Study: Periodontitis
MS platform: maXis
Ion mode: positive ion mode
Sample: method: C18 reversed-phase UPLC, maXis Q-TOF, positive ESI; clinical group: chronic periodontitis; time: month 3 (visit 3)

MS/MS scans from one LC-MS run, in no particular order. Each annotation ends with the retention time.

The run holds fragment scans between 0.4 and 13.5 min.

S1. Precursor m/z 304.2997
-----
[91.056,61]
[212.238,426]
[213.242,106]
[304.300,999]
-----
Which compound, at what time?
[M]+ of C21H38N: Benzododecinium, CCCCCCCCCCCC[N+](C)(C)Cc1ccccc1, or an isomer much like it. Class: Benzene and substituted derivatives. Confidence 0.97. RT 741 s.
Chance of each structure for C21H38N [M]+: Benzododecinium, CCCCCCCCCCCC[N+](C)(C)Cc1ccccc1, p=0.97 | something else, p=0.03
Annotated peaks: 304.300 C21H38N+ (precursor) | 212.238 C14H30N+ (loss of C7H8) | 91.056 C7H7+

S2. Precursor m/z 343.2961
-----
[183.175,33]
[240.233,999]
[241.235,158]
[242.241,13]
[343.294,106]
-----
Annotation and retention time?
Composition C19H39N2O3+; not identified further. Confidence 1.00. RT 290 s.
Annotated peaks: 343.294 C19H39N2O3+ (precursor) | 240.233 C15H30NO+ (loss of C4H9NO2)

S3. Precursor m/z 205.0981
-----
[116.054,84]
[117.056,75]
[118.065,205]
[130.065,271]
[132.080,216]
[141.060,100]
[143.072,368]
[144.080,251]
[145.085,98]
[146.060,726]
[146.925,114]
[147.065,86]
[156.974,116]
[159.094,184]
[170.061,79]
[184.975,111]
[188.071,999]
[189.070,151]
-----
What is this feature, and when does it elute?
Composition C11H13N2O2+; not identified further. Confidence 1.00. RT 114 s.
Chance of each structure for C11H12N2O2 [M+H]+: Tryptophan, NC(Cc1c[nH]c2ccccc12)C(=O)O, p=0.34 | 2-(1H-indol-3-ylmethylamino)acetic acid, O=C(O)CNCc1c[nH]c2ccccc12, p=0.04 | something else, p=0.62
Annotated peaks: 188.071 C11H10NO2+ (loss of NH3) | 170.061 C11H8NO+ (loss of H2O + NH3) | 159.094 C10H11N2+ (loss of CH2O2) | 146.060 C9H8NO+ (loss of C2H5NO) | 144.080 C10H10N+ (loss of CH3NO2) | 132.080 C9H10N+ (loss of C2H3NO2) | 130.065 C9H8N+ (loss of C2H5NO2) | 118.065 C8H8N+ (loss of C3H5NO2)

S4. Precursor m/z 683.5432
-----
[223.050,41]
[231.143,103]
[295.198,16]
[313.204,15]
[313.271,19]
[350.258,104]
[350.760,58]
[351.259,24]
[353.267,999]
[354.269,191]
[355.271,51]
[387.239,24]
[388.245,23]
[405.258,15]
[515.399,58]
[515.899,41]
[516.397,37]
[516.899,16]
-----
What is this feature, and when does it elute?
Composition C38H76NaO8+; not identified further. Confidence 0.99. RT 557 s.

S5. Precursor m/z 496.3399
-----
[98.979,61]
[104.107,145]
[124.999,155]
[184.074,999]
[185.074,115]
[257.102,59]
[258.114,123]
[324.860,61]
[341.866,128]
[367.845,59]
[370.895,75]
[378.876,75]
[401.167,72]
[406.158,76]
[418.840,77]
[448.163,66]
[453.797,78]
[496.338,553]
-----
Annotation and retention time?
LPC 16:0, C24H50NO7P, [M+H]+; lysophosphatidylcholine by its class-specific fragments. RT 406 s.
Annotated peaks: 496.338 C24H51NO7P+ (precursor) | 184.074 C5H15NO4P+ | 124.999 C2H6O4P+ | 104.107 C5H14NO+

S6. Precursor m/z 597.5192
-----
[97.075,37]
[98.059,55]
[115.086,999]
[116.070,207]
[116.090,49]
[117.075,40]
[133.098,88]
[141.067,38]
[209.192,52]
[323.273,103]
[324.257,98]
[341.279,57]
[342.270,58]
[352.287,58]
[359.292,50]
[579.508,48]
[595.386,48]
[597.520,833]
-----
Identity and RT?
Ion C35H69N2O5+, likely [M+H]+ of C35H68N2O5; structure open. Confidence 0.93. RT 714 s.
Chance of each structure for C35H68N2O5 [M+H]+: CCCCCCCCCCCCCCCC(=O)OC(CCCCCCCCCCC)CC(=O)NC(CCCN)C(=O)O (in silico), p=0.19 | CCCCCCCCCCCCCCCC(=O)OC(CCCCCC)CCCCCCC(=O)NC(CCCN)C(=O)O, p=0.04 | CCCCCCCCCCCCCCCC(=O)NCCCC(NC(=O)CC(O)CCCCCCCCCCC)C(=O)O (in silico), p=0.03 | something else, p=0.74
Annotated peaks: 597.520 C35H69N2O5+ (precursor) | 579.508 C35H67N2O4+ (loss of H2O) | 359.292 C19H39N2O4+ | 352.287 C21H38NO3+ | 341.279 C19H37N2O3+ | 209.192 C14H25O+ | 133.098 C5H13N2O2+ | 116.070 C5H10NO2+ | 115.086 C5H11N2O+ | 98.059 C5H8NO+
